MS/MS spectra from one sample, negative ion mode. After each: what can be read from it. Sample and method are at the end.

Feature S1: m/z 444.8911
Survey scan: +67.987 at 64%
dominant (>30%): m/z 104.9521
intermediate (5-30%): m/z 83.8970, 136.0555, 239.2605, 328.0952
Unknown. Retention 1000 s. Collision energy 25.

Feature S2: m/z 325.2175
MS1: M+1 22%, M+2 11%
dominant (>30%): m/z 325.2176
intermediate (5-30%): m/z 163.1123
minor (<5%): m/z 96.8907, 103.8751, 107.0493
Composition C22H29O2-; not identified further. Retention 1013 s. Collision energy 25.
Peak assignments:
325.2176 C22H29O2- precursor
163.1123 C11H15O- (loss of C11H14O)
107.0493 C7H7O-
Ranked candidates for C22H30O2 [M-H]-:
CCCC1CC2C(CCC3(C)C(=O)CCC23)C2(C)C=CC(=O)C=C12 (0.14)
not listed (0.86)

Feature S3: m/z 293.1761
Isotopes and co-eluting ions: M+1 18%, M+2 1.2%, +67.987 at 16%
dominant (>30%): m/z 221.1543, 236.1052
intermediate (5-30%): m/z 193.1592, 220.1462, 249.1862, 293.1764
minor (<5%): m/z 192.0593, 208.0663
Composition C17H25O4-; not identified further. Retention 997 s. Collision energy 25.
Peak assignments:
293.1764 C17H25O4- precursor
249.1862 C16H25O2- (loss of CO2)
236.1052 C13H16O4-•
221.1543 C14H21O2- (loss of C3H4O2)
220.1462 C14H20O2-•
193.1592 C13H21O- (loss of C4H4O3)

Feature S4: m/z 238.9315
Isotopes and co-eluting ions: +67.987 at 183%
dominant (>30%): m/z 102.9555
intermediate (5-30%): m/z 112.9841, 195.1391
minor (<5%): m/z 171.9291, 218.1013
No annotation. Retention 988 s. Collision energy 25.

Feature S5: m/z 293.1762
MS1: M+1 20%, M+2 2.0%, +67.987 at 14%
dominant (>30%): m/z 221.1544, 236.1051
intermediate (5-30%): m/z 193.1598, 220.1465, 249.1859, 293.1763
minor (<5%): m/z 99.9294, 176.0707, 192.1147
Composition C17H25O4-; not identified further. Retention 991 s. Collision energy 25.
Peak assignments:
293.1763 C17H25O4- precursor
249.1859 C16H25O2- (loss of CO2)
236.1051 C13H16O4-•
221.1544 C14H21O2- (loss of C3H4O2)
220.1465 C14H20O2-•
193.1598 C13H21O- (loss of C4H4O3)

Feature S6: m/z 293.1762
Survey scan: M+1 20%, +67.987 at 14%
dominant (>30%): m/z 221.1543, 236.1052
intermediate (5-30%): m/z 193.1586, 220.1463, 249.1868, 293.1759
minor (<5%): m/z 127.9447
Composition C17H25O4-; not identified further. Retention 1016 s. Collision energy 25.
Peak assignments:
293.1759 C17H25O4- precursor
249.1868 C16H25O2- (loss of CO2)
236.1052 C13H16O4-•
221.1543 C14H21O2- (loss of C3H4O2)
220.1463 C14H20O2-•

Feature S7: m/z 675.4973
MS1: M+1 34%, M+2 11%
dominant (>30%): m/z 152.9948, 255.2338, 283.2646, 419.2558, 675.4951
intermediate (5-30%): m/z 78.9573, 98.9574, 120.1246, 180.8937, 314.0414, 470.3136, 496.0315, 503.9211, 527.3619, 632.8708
Head-group and chain ions give phosphatidic acid: PA 16:0_18:0, C37H73O8P, [M-H]-. Retention 1009 s. Collision energy 25.
Peak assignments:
675.4951 C37H72O8P- precursor
419.2558 C21H40O6P-
283.2646 C18H35O2-
255.2338 C16H31O2-

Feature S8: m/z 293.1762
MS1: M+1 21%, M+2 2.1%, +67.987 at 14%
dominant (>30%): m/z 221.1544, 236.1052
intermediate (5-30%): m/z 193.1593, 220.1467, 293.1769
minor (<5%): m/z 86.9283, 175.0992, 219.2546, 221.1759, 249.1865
Composition C17H25O4-; not identified further. Retention 1004 s. Collision energy 25.
Peak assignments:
293.1769 C17H25O4- precursor
249.1865 C16H25O2- (loss of CO2)
236.1052 C13H16O4-•
221.1544 C14H21O2- (loss of C3H4O2)
220.1467 C14H20O2-•
193.1593 C13H21O- (loss of C4H4O3)

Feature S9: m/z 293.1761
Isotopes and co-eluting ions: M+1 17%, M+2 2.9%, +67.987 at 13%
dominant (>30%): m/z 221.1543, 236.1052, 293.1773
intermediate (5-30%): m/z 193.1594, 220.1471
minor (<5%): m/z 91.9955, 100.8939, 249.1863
Composition C17H25O4-; not identified further. Retention 1029 s. Collision energy 25.
Peak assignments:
293.1773 C17H25O4- precursor
249.1863 C16H25O2- (loss of CO2)
236.1052 C13H16O4-•
221.1543 C14H21O2- (loss of C3H4O2)
220.1471 C14H20O2-•
193.1594 C13H21O- (loss of C4H4O3)

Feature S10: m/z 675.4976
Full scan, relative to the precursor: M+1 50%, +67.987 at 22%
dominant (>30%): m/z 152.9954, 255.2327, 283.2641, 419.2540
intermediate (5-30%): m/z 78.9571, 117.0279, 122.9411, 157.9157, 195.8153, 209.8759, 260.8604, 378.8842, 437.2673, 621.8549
Head-group and chain ions give phosphatidic acid: PA 16:0_18:0, C37H73O8P, [M-H]-. Retention 1017 s. Collision energy 25.
Peak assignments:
437.2673 C21H42O7P-
283.2641 C18H35O2-
255.2327 C16H31O2-
152.9954 C3H6O5P-

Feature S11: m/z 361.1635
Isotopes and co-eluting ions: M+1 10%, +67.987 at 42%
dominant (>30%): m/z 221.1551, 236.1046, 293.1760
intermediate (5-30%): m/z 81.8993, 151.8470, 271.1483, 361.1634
C18H26NaO6-; most likely C17H26O4 as [M-H+HCOONa]-. No structure assigned. This ion alone may not settle the call. Retention 1019 s. Collision energy 25.
Peak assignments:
361.1634 C18H26NaO6- precursor
293.1760 C17H25O4- (loss of CHNaO2)
236.1046 C13H16O4-•
221.1551 C14H21O2- (loss of C4H5NaO4)

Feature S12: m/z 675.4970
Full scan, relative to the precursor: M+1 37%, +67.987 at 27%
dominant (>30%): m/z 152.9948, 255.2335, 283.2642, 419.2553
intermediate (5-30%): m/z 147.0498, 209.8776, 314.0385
Level 3: PA 16:0_18:0 | C37H73O8P | [M-H]-. The spectrum gives chain length, not branching or attachment site. Retention 1027 s. Collision energy 25.
Peak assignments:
283.2642 C18H35O2-
255.2335 C16H31O2-

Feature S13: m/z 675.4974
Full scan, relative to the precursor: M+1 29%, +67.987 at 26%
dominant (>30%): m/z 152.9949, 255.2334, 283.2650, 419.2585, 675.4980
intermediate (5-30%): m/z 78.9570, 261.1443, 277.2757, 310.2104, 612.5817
PA 16:0_18:0, C37H73O8P, [M-H]-; phosphatidic acid by its class-specific fragments. The spectrum gives chain length, not branching or attachment site. Retention 1001 s. Collision energy 25.
Peak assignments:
675.4980 C37H72O8P- precursor
283.2650 C18H35O2-
255.2334 C16H31O2-
152.9949 C3H6O5P-

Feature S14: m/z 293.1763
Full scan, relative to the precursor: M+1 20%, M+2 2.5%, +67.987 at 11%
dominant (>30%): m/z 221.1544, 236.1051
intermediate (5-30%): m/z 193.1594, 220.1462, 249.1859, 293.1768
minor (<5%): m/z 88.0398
Composition C17H25O4-; not identified further. Retention 1023 s. Collision energy 25.
Peak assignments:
293.1768 C17H25O4- precursor
249.1859 C16H25O2- (loss of CO2)
236.1051 C13H16O4-•
221.1544 C14H21O2- (loss of C3H4O2)
220.1462 C14H20O2-•
193.1594 C13H21O- (loss of C4H4O3)

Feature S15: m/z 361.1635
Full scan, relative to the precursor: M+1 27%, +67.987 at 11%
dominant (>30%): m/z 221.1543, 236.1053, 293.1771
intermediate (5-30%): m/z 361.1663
C18H26NaO6-; most likely C17H26O4 as [M-H+HCOONa]-. No structure assigned. This ion alone may not settle the call. Retention 987 s. Collision energy 25.
Peak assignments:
361.1663 C18H26NaO6- precursor
236.1053 C13H16O4-•
221.1543 C14H21O2- (loss of C4H5NaO4)

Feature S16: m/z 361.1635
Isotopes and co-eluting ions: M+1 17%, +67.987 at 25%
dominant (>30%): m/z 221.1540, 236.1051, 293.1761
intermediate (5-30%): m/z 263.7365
C18H26NaO6-; most likely C17H26O4 as [M-H+HCOONa]-. No structure assigned. This ion alone may not settle the call. Retention 1010 s. Collision energy 25.
Peak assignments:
293.1761 C17H25O4- (loss of CHNaO2)
236.1051 C13H16O4-•
221.1540 C14H21O2- (loss of C4H5NaO4)

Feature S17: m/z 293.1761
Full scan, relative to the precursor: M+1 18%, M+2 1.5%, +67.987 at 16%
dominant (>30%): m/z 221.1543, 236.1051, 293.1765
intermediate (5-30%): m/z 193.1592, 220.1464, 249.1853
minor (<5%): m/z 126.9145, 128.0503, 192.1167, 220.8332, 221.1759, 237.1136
Composition C17H25O4-; not identified further. Retention 1010 s. Collision energy 25.
Peak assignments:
293.1765 C17H25O4- precursor
249.1853 C16H25O2- (loss of CO2)
236.1051 C13H16O4-•
221.1543 C14H21O2- (loss of C3H4O2)
220.1464 C14H20O2-•
193.1592 C13H21O- (loss of C4H4O3)

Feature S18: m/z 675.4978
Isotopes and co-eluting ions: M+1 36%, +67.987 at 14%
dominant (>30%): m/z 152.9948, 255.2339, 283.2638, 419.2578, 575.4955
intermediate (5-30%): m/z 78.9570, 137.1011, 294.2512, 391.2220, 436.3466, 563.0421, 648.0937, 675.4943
Lipid: PA 16:0_18:0 (C37H73O8P, [M-H]-). The spectrum gives chain length, not branching or attachment site. Retention 992 s. Collision energy 25.
Peak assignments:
675.4943 C37H72O8P- precursor
419.2578 C21H40O6P-
283.2638 C18H35O2-
255.2339 C16H31O2-

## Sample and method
Instrument: Thermo Q Exactive Orbitrap
Method: negative ion mode
Run type: pooled QC
Sample metadata: material: Renal cancer cells (RCC4); chromatography: Reversed phase; ACQUITY UPLC CSH C18 (150 x 2.1mm,1.7um); sample source: Renal cancer cells (RCC4) Factor Value[Ion
Study: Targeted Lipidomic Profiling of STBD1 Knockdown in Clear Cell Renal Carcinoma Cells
